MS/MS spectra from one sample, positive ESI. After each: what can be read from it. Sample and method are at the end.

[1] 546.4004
133.084:4  165.089:2  247.205:3 [C17H27O+]  291.232:6 [C19H31O2+]  403.232:8 [C20H35O8+]  407.184:4  409.207:3  529.260:11  529.371:31 [C29H53O8+ loss of NH3]  546.399:100 [precursor]
Assignment: Ion C29H56NO8+, likely [M+NH4]+ of C29H52O8; structure open. Likely class: Benzene and substituted derivatives. tR 1.4 min.
Structure candidates for C29H52O8 [M+NH4]+, most likely first: 0.31 CCCCCCC(C)(C)c1ccc(OCCOCCOCCOCCOCCOCCOCCO)cc1; 0.15 CCCCCCCCCc1ccc(OCCOCCOCCOCCOCCOCCOCCO)cc1; 0.05 CCC(C)CCC(CC)c1ccc(OCCOCCOCCOCCOCCOCCOCCO)cc1; 0.04 CC(C)CCCCCCc1ccc(OCCOCCOCCOCCOCCOCCOCCO)cc1; 0.45 not listed

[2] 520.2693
105.070:11 [C8H9+]  119.085:13 [C9H11+]  249.111:13 [C14H17O4+]  369.169:5 [C22H25O5+]  383.185:7 [C23H27O5+]  397.164:3  503.241:100 [C31H35O6+ loss of NH3]  503.303:3  520.269:18 [precursor]
Assignment: Best ion formula, uncertain: C31H38NO6+. tR 1.7 min.

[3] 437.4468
83.086:7  88.113:5 [C5H14N+]  100.113:100 [C6H14N+]  149.022:6  375.268:3  377.289:13  420.317:8  437.446:92 [precursor]
Assignment: Ion C28H57N2O+, likely [M+H]+ of C28H56N2O; structure open. tR 4.5 min.

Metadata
Sample metadata: run type: standard; method: positive mode; material: lipid standards
Title: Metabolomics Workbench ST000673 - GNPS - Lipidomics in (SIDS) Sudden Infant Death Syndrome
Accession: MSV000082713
